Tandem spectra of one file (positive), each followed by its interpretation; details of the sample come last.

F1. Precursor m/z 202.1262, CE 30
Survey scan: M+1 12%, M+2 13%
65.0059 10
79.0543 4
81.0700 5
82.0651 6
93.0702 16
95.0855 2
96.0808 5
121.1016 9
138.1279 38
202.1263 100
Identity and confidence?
Neutral formula C10H19NOS ([M+H]+); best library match 9-methanesulfinylnonanenitrile, SMILES CS(=O)CCCCCCCCC#N. Stereochemistry is not determined. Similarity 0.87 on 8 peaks. Retention time: 2 s.
Annotated peaks: 79.0543: C6H7+ | 81.0700: C6H9+ | 82.0651: C5H8N+ (*CCCCC#N) | 93.0702: C7H9+ | 95.0855: C7H11+ | 96.0808: C6H10N+ (*CCCCCC#N) | 121.1016: C9H13+ | 138.1279: C9H16N+ (*CCCCCCCCC#N) | 202.1263: C10H20NOS+ (precursor)

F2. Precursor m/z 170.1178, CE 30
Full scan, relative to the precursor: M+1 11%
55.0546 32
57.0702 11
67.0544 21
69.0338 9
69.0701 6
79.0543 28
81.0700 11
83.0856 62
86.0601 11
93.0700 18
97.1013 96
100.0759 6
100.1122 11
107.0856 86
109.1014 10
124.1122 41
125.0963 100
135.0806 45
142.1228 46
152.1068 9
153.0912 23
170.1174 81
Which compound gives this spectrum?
Ion formula C9H16NO2+; adduct and structure open. Retention time: 4 s.
Annotated peaks: 55.0546: C4H7+ | 57.0702: C4H9+ | 67.0544: C5H7+ | 69.0338: C4H5O+ | 69.0701: C5H9+ | 79.0543: C6H7+ | 81.0700: C6H9+ | 83.0856: C6H11+ | 86.0601: C4H8NO+ | 93.0700: C7H9+ | 97.1013: C7H13+ | 100.0759: C5H10NO+ | 100.1122: C6H14N+ | 107.0856: C8H11+ | 109.1014: C8H13+ | 124.1122: C8H14N+ | 125.0963: C8H13O+ | 135.0806: C9H11O+ | 142.1228: C8H16NO+ | 152.1068: C9H14NO+ | 153.0912: C9H13O2+ | 170.1174: C9H16NO2+ (precursor)

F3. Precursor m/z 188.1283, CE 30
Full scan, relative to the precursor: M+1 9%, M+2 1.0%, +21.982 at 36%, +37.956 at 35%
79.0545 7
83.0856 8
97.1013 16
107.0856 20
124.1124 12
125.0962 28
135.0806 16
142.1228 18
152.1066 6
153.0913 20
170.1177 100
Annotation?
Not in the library, but it fragments like Azelaic acid (O=C(O)CCCCCCCC(=O)O) offset by -0.9840 = +HN -O. Formula C9H17NO3, [M+H]+. Reads as O replaced by NH (such as acid to amide). The scaffold is a hypothesis. Retention time: 4 s.
Annotated peaks: 79.0545: C6H7+ | 83.0856: C6H11+ | 97.1013: C7H13+ | 107.0856: C8H11+ | 124.1124: C8H14N+ | 125.0962: C8H13O+ | 135.0806: C9H11O+ | 142.1228: C8H16NO+ | 152.1066: C9H14NO+ | 153.0913: C9H13O2+ | 170.1177: C9H16NO2+

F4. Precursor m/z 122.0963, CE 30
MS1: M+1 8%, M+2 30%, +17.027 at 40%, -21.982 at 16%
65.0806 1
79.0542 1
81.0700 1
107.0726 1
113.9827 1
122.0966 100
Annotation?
Ion formula C8H12N+; adduct and structure open. Retention time: 1 s.
Annotated peaks: 79.0542: C6H7+ | 81.0700: C6H9+ | 107.0726: C7H9N+• | 122.0966: C8H12N+ (precursor)

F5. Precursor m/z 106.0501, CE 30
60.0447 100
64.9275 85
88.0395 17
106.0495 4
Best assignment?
Likely formula C3H7NO3 ([M+H]+, ion C3H8NO3+). Likely class: Carboxylic acids and derivatives. Retention time: 6 s.
Possible structures for C3H7NO3 [M+H]+ (probability): SERINE, NC(CO)C(=O)O 0.40 | none of these 0.60
Annotated peaks: 60.0447: C2H6NO+ | 88.0395: C3H6NO2+ | 106.0495: C3H8NO3+ (precursor)

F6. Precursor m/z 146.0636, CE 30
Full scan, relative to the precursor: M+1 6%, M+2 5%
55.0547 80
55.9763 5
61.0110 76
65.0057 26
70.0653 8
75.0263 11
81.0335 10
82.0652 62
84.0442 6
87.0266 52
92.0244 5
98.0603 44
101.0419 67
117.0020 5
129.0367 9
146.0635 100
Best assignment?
Ion formula C6H12NOS+; adduct and structure open. Likely class: Sulfoxides. Retention time: 14 s.
Annotated peaks: 55.0547: C4H7+ | 61.0110: C2H5S+ | 65.0057: CH5OS+ | 70.0653: C4H8N+ | 75.0263: C3H7S+ | 81.0335: C5H5O+ | 82.0652: C5H8N+ | 84.0442: C4H6NO+ | 87.0266: C4H7S+ | 98.0603: C5H8NO+ | 101.0419: C5H9S+ | 129.0367: C6H9OS+ | 146.0635: C6H12NOS+ (precursor)

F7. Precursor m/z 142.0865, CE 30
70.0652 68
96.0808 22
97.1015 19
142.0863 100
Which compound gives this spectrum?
Ion formula C7H12NO2+; adduct and structure open. Retention time: 18 s.
Annotated peaks: 70.0652: C4H8N+ | 96.0808: C6H10N+ | 142.0863: C7H12NO2+ (precursor)

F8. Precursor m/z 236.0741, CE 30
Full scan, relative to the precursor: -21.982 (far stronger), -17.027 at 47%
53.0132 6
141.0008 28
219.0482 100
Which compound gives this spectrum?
Ion formula C12H14NO2S+; adduct and structure open. Retention time: 6 s.
Annotated peaks: 141.0008: C6H5O2S+ | 219.0482: C12H11O2S+

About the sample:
Species: Arabidopsis thaliana
Acquired on: Thermo Q Exactive HF hybrid Orbitrap
Sample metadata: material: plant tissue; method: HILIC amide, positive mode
Study: Arabidopsis Nit1 knockout metabolomics
